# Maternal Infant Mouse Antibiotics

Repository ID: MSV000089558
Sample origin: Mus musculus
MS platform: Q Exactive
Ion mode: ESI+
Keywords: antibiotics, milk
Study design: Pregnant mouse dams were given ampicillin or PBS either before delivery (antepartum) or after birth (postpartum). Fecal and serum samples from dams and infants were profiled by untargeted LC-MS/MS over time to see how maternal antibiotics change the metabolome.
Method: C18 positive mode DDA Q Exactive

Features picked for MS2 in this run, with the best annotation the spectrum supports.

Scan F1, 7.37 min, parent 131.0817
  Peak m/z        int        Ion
  121.9662         68
  117.9597         21
  115.9642         52
  113.1075         38
  112.0506         22
   97.0097         46
   90.0915         22
   89.9401         22
   89.0021         47
   88.0044        157
   87.0918         53 C4H11N2+ (loss of CO2)
   86.0965         86
   86.0796         35
   85.0762       1000 C4H9N2+ (loss of CH2O2)
   74.0967         29
   72.0811        267 C4H10N+ (loss of CHNO2)
   71.0608         37
   70.0655         27
   62.9295         64
   60.0449         54 C2H6NO+ (loss of C3H5NO)
   59.0609        100 C2H7N2+ (loss of C3H4O2)
   58.0657         23
Annotation: Likely formula C5H10N2O2 ([M+H]+, ion C5H11N2O2+).

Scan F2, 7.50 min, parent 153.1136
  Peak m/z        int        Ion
  153.1137        493 C7H13N4+ (precursor)
  138.0664         49
  136.0872        343 C7H10N3+ (loss of NH3)
  112.0870       1000 C5H10N3+ (loss of C2H3N)
  112.0506        354
  111.0918        353 C6H11N2+ (loss of CH2N2)
  111.0791        141
  111.0666        150 C4H7N4+ (loss of C3H6)
  110.0714        287 C5H8N3+ (loss of C2H5N)
  109.0762        120 C6H9N2+ (loss of CH4N2)
   97.0762         61 C5H9N2+ (loss of C2H4N2)
   95.0605        218 C5H7N2+ (loss of C2H6N2)
   85.0762        136 C4H9N2+ (loss of C3H4N2)
   85.0398        122
   83.0606         50 C4H7N2+ (loss of C3H6N2)
   72.0448        133
   71.0607        135 C3H7N2+ (loss of C4H6N2)
   70.0655        214 C4H8N+ (loss of C3H5N3)
   70.0403        119
   69.0451         56 C3H5N2+ (loss of C4H8N2)
   68.0499         82 C4H6N+ (loss of C3H7N3)
   59.0609         69 C2H7N2+ (loss of C5H6N2)
Annotation: The ion is C7H13N4+.

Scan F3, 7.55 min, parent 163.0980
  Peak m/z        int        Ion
  163.0980        409 C8H11N4+ (precursor)
  148.0871         36
  140.0820        232
  136.0871         85 C7H10N3+ (loss of HCN)
  124.0871         99 C6H10N3+ (loss of C2HN)
  124.0826         58
  124.0507         42
  123.0792        897 C6H9N3+•
  122.0714        509 C6H8N3+ (loss of C2H3N)
  121.0760         21
  121.0636         96
  107.0605         28
  105.0337         26
   98.0714         58 C4H8N3+ (loss of C4H3N)
   95.0604         50 C5H7N2+ (loss of C3H4N2)
   83.0605         36
   83.0562         38
   83.0242        153
   82.0528       1000
   81.0450        544 C4H5N2+ (loss of C4H6N2)
   55.0377         19
   54.0344        540 C3H4N+ (loss of C5H7N3)
Annotation: The ion is C8H11N4+.

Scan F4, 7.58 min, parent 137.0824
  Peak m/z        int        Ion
  137.0824        465 C6H9N4+ (precursor)
  122.0714         95
  121.0762        229
  110.0715        123 C5H8N3+ (loss of HCN)
  109.0762        135
   98.0714        179 C4H8N3+ (loss of C2HN)
   98.0476        118
   97.0762        278 C5H9N2+ (loss of CN2)
   97.0636         72
   97.0398         71
   96.0557       1000 C4H6N3+ (loss of C2H3N)
   95.0605        387 C5H7N2+ (loss of CH2N2)
   83.0606        199 C4H7N2+ (loss of C2H2N2)
   82.0653         76 C5H8N+ (loss of CHN3)
   81.0450        112 C4H5N2+ (loss of C2H4N2)
   79.0294         77 C4H3N2+ (loss of C2H6N2)
   69.0451        135 C3H5N2+ (loss of C3H4N2)
   68.0499        125 C4H6N+ (loss of C2H3N3)
   56.0500        927 C3H6N+ (loss of C3H3N3)
   55.0422        289
   55.0296        340 C2H3N2+ (loss of C4H6N2)
   54.0344         78 C3H4N+ (loss of C3H5N3)
Annotation: The ion is C6H9N4+.

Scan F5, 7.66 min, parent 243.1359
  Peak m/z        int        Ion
  243.1355        240 C12H15N6+ (precursor)
  226.1806        118
  221.1230        107
  220.1196        656
  203.1125         68
  203.1040         53 C9H11N6+ (loss of C3H4)
  202.1089       1000 C10H12N5+ (loss of C2H3N)
  180.0957         49
  179.0932        286
  175.0983         76 C9H11N4+ (loss of C3H4N2)
  163.0979         67 C8H11N4+ (loss of C4H4N2)
  162.0855         49
  161.0824        688 C8H9N4+ (loss of C4H6N2)
  135.0663         50 C6H7N4+ (loss of C6H8N2)
  134.0716         90 C7H8N3+ (loss of C5H7N3)
  124.0871         66 C6H10N3+ (loss of C6H5N3)
  122.0713         52 C6H8N3+ (loss of C6H7N3)
  120.0557        105 C6H6N3+ (loss of C6H9N3)
  118.9676         48
  116.9720         89
  107.0855         47 C8H11+ (loss of C4H4N6)
   68.0498         60 C4H6N+ (loss of C8H9N5)
Annotation: The ion is C12H15N6+. This ion alone may not settle the call.

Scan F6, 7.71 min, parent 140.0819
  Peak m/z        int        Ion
  140.0820        326 C6H10N3O+ (precursor)
  123.0918        108
  122.0714        425 C6H8N3+ (loss of H2O)
  118.9675         41
  116.9720        184
  100.0506        101 C3H6N3O+ (loss of C3H4)
   99.0917         73
   99.0747         52
   99.0554        202 C4H7N2O+ (loss of C2H3N)
   98.9615         45
   98.0714       1000 C4H8N3+ (loss of C2H2O)
   98.0475        115
   97.0762         99 C5H9N2+ (loss of HNCO)
   95.0605        237 C5H7N2+ (loss of CH3NO)
   82.0653         69 C5H8N+ (loss of CH2N2O)
   81.0449        131 C4H5N2+ (loss of C2H5NO)
   71.0607         50 C3H7N2+ (loss of C3H3NO)
   59.0609         64 C2H7N2+ (loss of C4H3NO)
   58.0657         54 C3H8N+ (loss of C3H2N2O)
   58.0293        499 C2H4NO+ (loss of C4H6N2)
   57.0452        118 C2H5N2+ (loss of C4H5NO)
   56.0500         64 C3H6N+ (loss of C3H4N2O)
Annotation: The ion is C6H10N3O+.

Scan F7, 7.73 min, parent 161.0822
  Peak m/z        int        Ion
  161.0824        432 C8H9N4+ (precursor)
  140.0820        194
  139.0745         52
  138.0663         38
  136.0872         76
  135.0665         43 C6H7N4+ (loss of C2H2)
  134.0714         83 C7H8N3+ (loss of HCN)
  123.0792        829
  122.0714        420 C6H8N3+ (loss of C2HN)
  121.0636       1000 C6H7N3+•
  120.0558        314 C6H6N3+ (loss of C2H3N)
  105.0337         36
   98.0714         38
   95.0605         52 C5H7N2+ (loss of C3H2N2)
   93.0448        125 C5H5N2+ (loss of C3H4N2)
   82.0528        845
   81.0450        611 C4H5N2+ (loss of C4H4N2)
   80.0371        144 C4H4N2+•
   79.0294        194 C4H3N2+ (loss of C4H6N2)
   68.0499         59 C4H6N+ (loss of C4H3N3)
   67.0295         56 C3H3N2+ (loss of C5H6N2)
   54.0344        495 C3H4N+ (loss of C5H5N3)
Annotation: The ion is C8H9N4+.

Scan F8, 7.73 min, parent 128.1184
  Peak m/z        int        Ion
  128.1183        124 C6H14N3+ (precursor)
  112.0951         69
  111.0918       1000 C6H11N2+ (loss of NH3)
  100.0870         12
   87.0918         18
   86.0966         10
   86.0713         11
   86.0602         30
   85.0762         64 C4H9N2+ (loss of C2H5N)
   84.0809         26
   83.0606         79 C4H7N2+ (loss of C2H7N)
   81.0450         12
   71.0688         11
   70.0655        241 C4H8N+ (loss of C2H6N2)
   60.0449        126
   59.0609        192 C2H7N2+ (loss of C4H7N)
   58.0656         33
   56.0500         12
Annotation: The ion is C6H14N3+.
Ranked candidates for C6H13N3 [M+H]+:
- 10% 2-(2-methyl-4,5-dihydroimidazol-1-yl)ethanamine, CC1=NCCN1CCN
- 90% not listed

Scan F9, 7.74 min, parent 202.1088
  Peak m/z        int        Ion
  202.1088        198 C10H12N5+ (precursor)
  179.0929        190
  175.0979         24
  163.0979         22
  162.0856         64
  162.0781         18
  161.0824       1000 C8H9N4+ (loss of C2H3N)
  149.0825         17
  136.0872         26
  134.0712         41 C7H8N3+ (loss of C3H4N2)
  128.1435         77
  124.0872         81 C6H10N3+ (loss of C4H2N2)
  122.0714         33
  121.0636         43
  120.0557        130 C6H6N3+ (loss of C4H6N2)
  119.0605         27
   95.0604         24
   93.0449         45 C5H5N2+ (loss of C5H7N3)
   81.0450         22
   80.0371         35
   79.0294         56 C4H3N2+ (loss of C6H9N3)
   68.0499         29
Annotation: The ion is C10H12N5+.

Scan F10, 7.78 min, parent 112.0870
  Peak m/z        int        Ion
  112.0870       1000 C5H10N3+ (precursor)
  110.0714         68
   98.0073         58
   97.0096         42
   96.0808         96
   95.0604        106 C5H7N2+ (loss of NH3)
   90.0008         28
   89.0021        158
   88.0044        112
   85.0762         73 C4H9N2+ (loss of HCN)
   83.0606         54 C4H7N2+ (loss of CH3N)
   81.0449         33 C4H5N2+ (loss of CH5N)
   71.0607        293 C3H7N2+ (loss of C2H3N)
   70.0655        208 C4H8N+ (loss of CH2N2)
   70.0404         34
   69.0451         42 C3H5N2+ (loss of C2H5N)
   68.0499         70 C4H6N+ (loss of CH4N2)
   59.0609         24 C2H7N2+ (loss of C3H3N)
   58.0657         25 C3H8N+ (loss of C2H2N2)
   58.0531         55
   56.0500         76 C3H6N+ (loss of C2H4N2)
   54.0344         33 C3H4N+ (loss of C2H6N2)
Annotation: The ion is C5H10N3+.

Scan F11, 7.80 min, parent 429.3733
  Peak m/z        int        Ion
  429.3729        192 C29H49O2+ (precursor)
  233.1537         35
  219.1381         46 C14H19O2+
  205.1224         93 C13H17O2+
  201.1275         41 C14H17O+
  191.1067        109 C12H15O2+
  187.1122         35
  177.0911         99 C11H13O2+
  175.1120         63 C12H15O+
  173.1328         33
  166.0944         92
  165.0912       1000 C10H13O2+
  163.1119        206 C11H15O+
  149.0963        107 C10H13O+
  109.1013         61   C8H13+
   97.1013         37
   95.0857         63   C7H11+
   85.1013         71   C6H13+
   83.0856         36
   81.0700         48    C6H9+
   71.0859        133   C5H11+
   57.0704        163    C4H9+
Annotation: The ion is C29H49O2+.

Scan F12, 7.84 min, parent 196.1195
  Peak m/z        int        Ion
  196.1194        282 C8H14N5O+ (precursor)
  179.0929        733 C8H11N4O+ (loss of NH3)
  178.1089        368 C8H12N5+ (loss of H2O)
  161.0824        235 C8H9N4+ (loss of H2O + NH3)
  155.0929        701 C6H11N4O+ (loss of C2H3N)
  154.1089        448 C6H12N5+ (loss of C2H2O)
  151.0981        385 C7H11N4+ (loss of CH3NO)
  150.1027         68
  138.1029         98 C7H12N3+ (loss of CH2N2O)
  137.0824        618 C6H9N4+ (loss of C2H5NO)
  124.0870         73 C6H10N3+ (loss of C2H4N2O)
  114.0857         63
  113.0823       1000 C4H9N4+ (loss of C4H5NO)
  112.0870        100 C5H10N3+ (loss of C3H4N2O)
  111.0918         90 C6H11N2+ (loss of C2H3N3O)
  110.0714        224 C5H8N3+ (loss of C3H6N2O)
   97.0762         74 C5H9N2+ (loss of C3H5N3O)
   96.0557        123 C4H6N3+ (loss of C4H8N2O)
   95.0606         89 C5H7N2+ (loss of C3H7N3O)
   85.0762         71 C4H9N2+ (loss of C4H5N3O)
   71.0607        192 C3H7N2+ (loss of C5H7N3O)
   59.0609         69 C2H7N2+ (loss of C6H7N3O)
Annotation: The ion is C8H14N5O+.

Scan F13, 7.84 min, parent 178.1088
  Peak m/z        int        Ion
  178.1090        164 C8H12N5+ (precursor)
  162.1027         38
  161.0824        203 C8H9N4+ (loss of NH3)
  151.0981         29
  138.1028         48 C7H12N3+ (loss of CN2)
  138.0857         37
  138.0665         35
  137.0824       1000 C6H9N4+ (loss of C2H3N)
  136.0871        151 C7H10N3+ (loss of CH2N2)
  124.0870         38
  122.0713         46 C6H8N3+ (loss of C2H4N2)
  120.0558         73 C6H6N3+ (loss of C2H6N2)
  110.0714        124 C5H8N3+ (loss of C3H4N2)
  109.0761         27
   97.0761         43 C5H9N2+ (loss of C3H3N3)
   97.0398         86
   96.0557        107 C4H6N3+ (loss of C4H6N2)
   95.0605        300 C5H7N2+ (loss of C3H5N3)
   69.0451         30
   68.0499         70 C4H6N+ (loss of C4H6N4)
   59.0609         41 C2H7N2+ (loss of C6H5N3)
   56.0136         67
Annotation: The ion is C8H12N5+.

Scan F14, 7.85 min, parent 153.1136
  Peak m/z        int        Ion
  153.1137        406 C7H13N4+ (precursor)
  138.0663         72
  136.0871        369 C7H10N3+ (loss of NH3)
  112.0870       1000 C5H10N3+ (loss of C2H3N)
  112.0507        458
  111.0918        325 C6H11N2+ (loss of CH2N2)
  111.0792        119
  111.0667        276 C4H7N4+ (loss of C3H6)
  110.0714        177 C5H8N3+ (loss of C2H5N)
  109.0762        114 C6H9N2+ (loss of CH4N2)
   97.0762         80 C5H9N2+ (loss of C2H4N2)
   95.0605        226 C5H7N2+ (loss of C2H6N2)
   89.0021         74
   88.0044         62
   85.0762         94 C4H9N2+ (loss of C3H4N2)
   85.0398        161
   72.0447        134
   71.0607        151 C3H7N2+ (loss of C4H6N2)
   70.0655        154 C4H8N+ (loss of C3H5N3)
   70.0404        178
   68.0499         92 C4H6N+ (loss of C3H7N3)
   59.0609         93 C2H7N2+ (loss of C5H6N2)
Annotation: The ion is C7H13N4+.

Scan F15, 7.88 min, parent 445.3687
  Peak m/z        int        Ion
  307.2996        182 C21H39O+ (loss of C8H10O2)
  165.0911        260 C10H13O2+
  165.0547        187  C9H9O3+
  163.1482        119  C12H19+
  149.1326        177  C11H17+
  139.0755       1000 C8H11O2+
  135.1170        204  C10H15+
  123.1170        153   C9H15+
  121.1012        179   C9H13+
  111.1169        218   C8H15+
  109.1013        279   C8H13+
  107.0856        281   C8H11+
   97.1013        309   C7H13+
   95.0856        457   C7H11+
   93.0700        201    C7H9+
   85.1013        167   C6H13+
   83.0857        519   C6H11+
   81.0701        459    C6H9+
   71.0858        272   C5H11+
   69.0703        505    C5H9+
   57.0704        395    C4H9+
   55.0548        172    C4H7+
Annotation: The ion is C29H49O3+.
Ranked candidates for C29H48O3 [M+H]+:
- 8% Cc1c(C)c2c(c(C=O)c1O)CCC(C)(CCCC(C)CCCC(C)CCCC(C)C)O2
- 4% CC(=CCC1=C(C)C(=O)C2(C)OC2(C)C1=O)CCCC(C)CCCC(C)CCCC(C)C
- 88% not listed

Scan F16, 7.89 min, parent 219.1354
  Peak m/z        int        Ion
  219.1354        317 C10H15N6+ (precursor)
  202.1088        198 C10H12N5+ (loss of NH3)
  179.1123         63
  179.0929        357
  178.1089       1000 C8H12N5+ (loss of C2H3N)
  177.1139        141
  161.0823        373 C8H9N4+ (loss of C2H6N2)
  151.0980        105 C7H11N4+ (loss of C3H4N2)
  149.0824         64 C7H9N4+ (loss of C3H6N2)
  137.0948         65
  137.0823        482 C6H9N4+ (loss of C4H6N2)
  136.0872        196 C7H10N3+ (loss of C3H5N3)
  134.0717         68 C7H8N3+ (loss of C3H7N3)
  124.0871         96 C6H10N3+ (loss of C4H5N3)
  122.0714         72 C6H8N3+ (loss of C4H7N3)
  112.0871         97 C5H10N3+ (loss of C5H5N3)
  111.0918         71 C6H11N2+ (loss of C4H4N4)
  110.0715        150 C5H8N3+ (loss of C5H7N3)
  109.0762         92 C6H9N2+ (loss of C4H6N4)
   97.0762         81 C5H9N2+ (loss of C5H6N4)
   95.0605        112 C5H7N2+ (loss of C5H8N4)
   59.0609         73 C2H7N2+ (loss of C8H8N4)
Annotation: The ion is C10H15N6+.

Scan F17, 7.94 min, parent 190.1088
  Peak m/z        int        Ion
  190.1089        370 C9H12N5+ (precursor)
  175.0980         74
  173.0824        157 C9H9N4+ (loss of NH3)
  163.0979        108 C8H11N4+ (loss of HCN)
  151.0983        132 C7H11N4+ (loss of C2HN)
  150.1029         83 C8H12N3+ (loss of CN2)
  150.0906        156 C7H10N4+•
  149.0824       1000 C7H9N4+ (loss of C2H3N)
  148.0871        359 C8H10N3+ (loss of CH2N2)
  134.0714         66 C7H8N3+ (loss of C2H4N2)
  124.0872        117 C6H10N3+ (loss of C3H2N2)
  122.0715        126 C6H8N3+ (loss of C3H4N2)
  111.0792         70
  110.0714        126 C5H8N3+ (loss of C4H4N2)
  109.0762        103 C6H9N2+ (loss of C3H3N3)
  108.0557        167 C5H6N3+ (loss of C4H6N2)
  107.0605        233 C6H7N2+ (loss of C3H5N3)
   95.0605         70 C5H7N2+ (loss of C4H5N3)
   81.0450         68 C4H5N2+ (loss of C5H7N3)
   80.0498        211 C5H6N+ (loss of C4H6N4)
   67.0295        482 C3H3N2+ (loss of C6H9N3)
   66.0342         68 C4H4N+ (loss of C5H8N4)
Annotation: The ion is C9H12N5+.

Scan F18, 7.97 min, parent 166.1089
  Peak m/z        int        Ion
  166.1090        144 C7H12N5+ (precursor)
  150.1028         65
  149.0824         79 C7H9N4+ (loss of NH3)
  148.0872         38
  138.1027         15
  126.1027         19
  126.0856         36
  125.0824       1000 C5H9N4+ (loss of C2H3N)
  124.0872        273 C6H10N3+ (loss of CH2N2)
  124.0508         21
  123.0919         22
  122.0714         47 C6H8N3+ (loss of CH4N2)
  112.0871         16
  111.0918         27
  109.0762         43 C6H9N2+ (loss of CH3N3)
  107.0605         34
   97.0762         21
   83.0606         50 C4H7N2+ (loss of C3H5N3)
   83.0242         94
   67.0295         29
   59.0609         31
   56.0501         21
Annotation: The ion is C7H12N5+.

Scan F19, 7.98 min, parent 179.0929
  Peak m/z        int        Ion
  179.0929        180 C8H11N4O+ (precursor)
  163.0981         39
  162.1028         57
  161.0824        141 C8H9N4+ (loss of H2O)
  139.0980         52
  138.1028         83
  138.0857         77
  137.0824       1000 C6H9N4+ (loss of C2H2O)
  136.0871         92 C7H10N3+ (loss of HNCO)
  124.0872         38
  122.0715         85 C6H8N3+ (loss of C2H3NO)
  120.0558         66 C6H6N3+ (loss of C2H5NO)
  112.0871         54 C5H10N3+ (loss of C3HNO)
  110.0715         98 C5H8N3+ (loss of C3H3NO)
   99.0554         38
   97.0762         51 C5H9N2+ (loss of C3H2N2O)
   97.0398        100 C4H5N2O+ (loss of C4H6N2)
   96.0557         76 C4H6N3+ (loss of C4H5NO)
   95.0605        286 C5H7N2+ (loss of C3H4N2O)
   68.0499         63 C4H6N+ (loss of C4H5N3O)
   59.0609         44 C2H7N2+ (loss of C6H4N2O)
   56.0137         74 C2H2NO+ (loss of C6H9N3)
Annotation: The ion is C8H11N4O+.

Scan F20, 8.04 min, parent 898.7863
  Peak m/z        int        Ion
  263.2368        163 C18H31O+
  245.2266         92  C18H29+
  161.1327         96  C12H17+
  149.1327        104  C11H17+
  135.1168        192  C10H15+
  133.1013        127  C10H13+
  123.1170        194   C9H15+
  121.1013        272   C9H13+
  109.1013        474   C8H13+
  107.0855        188   C8H11+
  105.0700        104    C8H9+
   97.1013        172   C7H13+
   95.0856        841   C7H11+
   93.0700        303    C7H9+
   91.0543        151    C7H7+
   83.0857        240   C6H11+
   81.0701       1000    C6H9+
   79.0545        214    C6H7+
   69.0703        360    C5H9+
   67.0546        696    C5H7+
   57.0704        150    C4H9+
   55.0548        232    C4H7+
Annotation: Likely formula C57H100O6 ([M+NH4]+, ion C57H104NO6+).

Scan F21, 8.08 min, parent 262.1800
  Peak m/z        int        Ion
  262.1805       1000 C16H24NO2+ (precursor)
  245.1542         24 C16H21O2+ (loss of NH3)
  241.8318         12
  218.8908         12
  217.1591         11
  206.1179         18 C12H16NO2+ (loss of C4H8)
  203.1549         16
  189.0912         63 C12H13O2+ (loss of C4H11N)
  176.1437         18 C12H18N+ (loss of C4H6O2)
  155.9230         12
  148.0869         17
  124.0871         15
  112.0872         12
  111.0994         10
  110.0965         12 C7H12N+ (loss of C9H12O2)
   95.0855         14 C7H11+ (loss of C9H13NO2)
   95.0605         14
   72.0207         10
   59.0689         15
   58.0656        300   C3H8N+
   58.0229         10
   57.0704         71    C4H9+
Annotation: The ion is C16H24NO2+.

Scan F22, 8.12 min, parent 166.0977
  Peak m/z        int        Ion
  166.0977        280 C8H12N3O+ (precursor)
  150.1031         15
  150.0666         11
  149.0825         17
  149.0711         11
  148.0871         82 C8H10N3+ (loss of H2O)
  126.1029         16
  126.0778         14
  125.0903         77
  125.0823        132
  125.0711         87 C6H9N2O+ (loss of C2H3N)
  124.0871       1000 C6H10N3+ (loss of C2H2O)
  122.0715         16
  109.0761         23
  107.0605         83 C6H7N2+ (loss of C2H5NO)
  107.0493         44 C7H7O+ (loss of CH5N3)
   97.0762         11
   84.0639         15
   83.0606        244 C4H7N2+ (loss of C4H5NO)
   83.0242         19
   60.0813         12
   59.0609        146 C2H7N2+ (loss of C6H5NO)
Annotation: The ion is C8H12N3O+.

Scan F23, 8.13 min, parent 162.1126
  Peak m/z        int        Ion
  162.1127       1000 C7H16NO3+ (precursor)
  140.0822         22
  136.0872         19
  123.0792         97
  122.0713         60
  121.0761          8
  121.0637         30
  116.0706         21 C5H10NO2+ (loss of C2H6O)
  105.0336         45
  104.0424         13
  103.0948         48
  103.0391        264 C4H7O3+ (loss of C3H9N)
  102.0915        497 C5H12NO+ (loss of C2H4O2)
   91.8904          9
   85.0286         59 C4H5O2+ (loss of C3H11NO)
   82.0528         80
   81.0450         69
   73.0288         29 C3H5O2+ (loss of C4H11NO)
   61.0846         13
   60.0813        213 C3H10N+ (loss of C4H6O3)
   59.0734          8
   54.0344         37 C3H4N+ (loss of C4H12O3)
Annotation: The ion is C7H16NO3+.

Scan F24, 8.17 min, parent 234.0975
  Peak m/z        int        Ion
  234.0975        190 C9H16NO6+ (precursor)
  206.0554         17
  189.0954         36
  188.0919        438 C8H14NO4+ (loss of CH2O2)
  176.1436         22
  173.0808         12
  151.0326         43
  146.9821         16
  116.0708         37
   74.0321         26
   73.0288       1000 C3H5O2+ (loss of C6H11NO4)
Annotation: The ion is C9H16NO6+.
Ranked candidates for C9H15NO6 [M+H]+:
- 42% 2-[bis(2-formyloxyethyl)amino]ethyl formate, O=COCCN(CCOC=O)CCOC=O
- 5% 3-[bis(2-formyloxyethyl)amino]propanoic acid, O=COCCN(CCOC=O)CCC(=O)O
- 4% 3-[bis(2-carboxyethyl)amino]propanoic acid, O=C(O)CCN(CCC(=O)O)CCC(=O)O
- 49% not listed

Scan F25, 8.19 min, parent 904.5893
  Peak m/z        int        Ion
  342.3087        238
  341.3055       1000 C21H41O3+
  133.1013        301  C10H13+
  131.0857        215  C10H11+
  121.1013        168   C9H13+
  119.0858        458   C9H11+
  109.1013        358   C8H13+
  107.0856        236   C8H11+
  105.0700        515    C8H9+
   97.1012        324   C7H13+
   95.0856        862   C7H11+
   93.0700        378    C7H9+
   91.0543        716    C7H7+
   85.1013        328   C6H13+
   83.0857        279   C6H11+
   81.0701        723    C6H9+
   79.0545        367    C6H7+
   71.0859        583   C5H11+
   69.0703        271    C5H9+
   67.0546        618    C5H7+
   57.0704        733    C4H9+
   55.0548        184    C4H7+
Annotation: Lipid PI 38:4 (C47H83O13P, [M+NH4]+); chains and positions are not fixed.

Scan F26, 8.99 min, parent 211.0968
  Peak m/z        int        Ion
  201.9223         37
  193.9300         28
  192.1017         28
  187.9169         34
  185.9276         35
  183.9118         60
  169.9335         35
  157.8494         21
  151.0393         57 C8H7O3+ (loss of C3H8O)
  150.0631         93
  149.0598       1000 C9H9O2+ (loss of C2H6O2)
  113.9639         25
  106.0369         28
  105.0700         24
  105.0336        598 C7H5O+ (loss of C4H10O3)
   95.0490         23
   88.0759         23
   73.0287         24
   62.0729         16
   55.9350         43
Annotation: The ion is C11H15O4+. This ion alone may not settle the call.
